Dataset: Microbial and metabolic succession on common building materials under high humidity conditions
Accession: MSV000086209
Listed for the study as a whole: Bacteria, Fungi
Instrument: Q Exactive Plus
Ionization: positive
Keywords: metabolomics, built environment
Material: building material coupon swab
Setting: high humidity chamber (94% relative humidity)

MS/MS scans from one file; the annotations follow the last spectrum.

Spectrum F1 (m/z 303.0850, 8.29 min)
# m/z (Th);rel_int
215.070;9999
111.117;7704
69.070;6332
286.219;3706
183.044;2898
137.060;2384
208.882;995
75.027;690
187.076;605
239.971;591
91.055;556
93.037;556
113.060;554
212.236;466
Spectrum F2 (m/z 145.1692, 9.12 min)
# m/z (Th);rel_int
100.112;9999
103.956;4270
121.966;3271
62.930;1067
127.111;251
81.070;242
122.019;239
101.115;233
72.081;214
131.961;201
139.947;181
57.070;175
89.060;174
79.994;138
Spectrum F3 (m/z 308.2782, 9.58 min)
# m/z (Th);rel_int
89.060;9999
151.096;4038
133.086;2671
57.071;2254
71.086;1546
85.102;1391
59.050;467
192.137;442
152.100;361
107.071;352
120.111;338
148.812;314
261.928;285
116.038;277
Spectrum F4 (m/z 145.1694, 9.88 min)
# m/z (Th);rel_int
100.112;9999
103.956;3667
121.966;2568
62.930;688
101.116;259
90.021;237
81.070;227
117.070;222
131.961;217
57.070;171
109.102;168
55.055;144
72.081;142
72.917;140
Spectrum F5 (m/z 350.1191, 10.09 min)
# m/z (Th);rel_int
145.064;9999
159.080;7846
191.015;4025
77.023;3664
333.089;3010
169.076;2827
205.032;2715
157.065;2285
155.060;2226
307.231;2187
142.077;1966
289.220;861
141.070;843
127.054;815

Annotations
F1 (303.0850): Likely formula C16H14O6 ([M+H]+, ion C16H15O6+).
Peak assignments: 69.070: C5H9+; 91.055: C7H7+; 113.060: C6H9O2+ loss of C10H6O4; 137.060: C8H9O2+ loss of C8H6O4; 183.044: C12H7O2+ loss of C4H8O4; 187.076: C12H11O2+ loss of C4H4O4; 215.070: C13H11O3+ loss of C3H4O3
Candidates for C16H14O6 [M+H]+, with the chance of each: 44% COc1cc(C=O)cc(-c2cc(C=O)cc(OC)c2O)c1O; 5% COC(=O)c1ccc(O)c(-c2cc(C(=O)OC)ccc2O)c1; 51% other
F2 (145.1692): Likely formula C8H20N2 ([M+H]+, ion C8H21N2+). Class: Organonitrogen compounds. (p = 0.95).
Peak assignments: 100.112: C6H14N+ loss of C2H7N
Candidates for C8H20N2 [M+H]+, with the chance of each: 19% N,N'-diethylbutane-1,4-diamine, CCNCCCCNCC; 81% other
F3 (308.2782): Likely formula C16H34O4 ([M+NH4]+, ion C16H38NO4+). Class: Organooxygen compounds.
Peak assignments: 57.071: C4H9+; 59.050: C3H7O+; 71.086: C5H11+; 85.102: C6H13+; 151.096: C6H15O4+ loss of C10H23N
Candidates for C16H34O4 [M+NH4]+, with the chance of each: 49% 2-[2-(2-decoxyethoxy)ethoxy]ethanol, CCCCCCCCCCOCCOCCOCCO; 14% 2-[2-[2-(8-methylnonoxy)ethoxy]ethoxy]ethanol, CC(C)CCCCCCCOCCOCCOCCO; 6% 2-[2-[2-(3-methylnonoxy)ethoxy]ethoxy]ethanol, CCCCCCC(C)CCOCCOCCOCCO; 4% 2-[2-[2-(7-methylnonoxy)ethoxy]ethoxy]ethanol, CCC(C)CCCCCCOCCOCCOCCO; 27% other
F4 (145.1694): Likely formula C8H20N2 ([M+H]+, ion C8H21N2+). Class: Organonitrogen compounds. (p = 0.95).
Peak assignments: 100.112: C6H14N+ loss of C2H7N
Candidates for C8H20N2 [M+H]+, with the chance of each: 19% N,N'-diethylbutane-1,4-diamine, CCNCCCCNCC; 81% other
F5 (350.1191): Likely formula C21H16O2S ([M+NH4]+, ion C21H20NO2S+). Class: Naphthalenes.
Peak assignments: 127.054: C10H7+; 141.070: C11H9+; 142.077: C11H10+•; 145.064: C10H9O+; 157.065: C11H9O+ loss of C10H11NOS; 159.080: C11H11O+ loss of C10H9NOS; 191.015: C10H7O2S+ loss of C11H13N; 205.032: C11H9O2S+ loss of C10H11N
Candidates for C21H16O2S [M+NH4]+, with the chance of each: 8% Cc1ccc(S(=O)(=O)c2cccc3ccccc23)c2ccccc12 (in silico); 6% Cc1ccc2cc(S(=O)(=O)c3ccc4ccccc4c3)ccc2c1 (in silico); 86% other
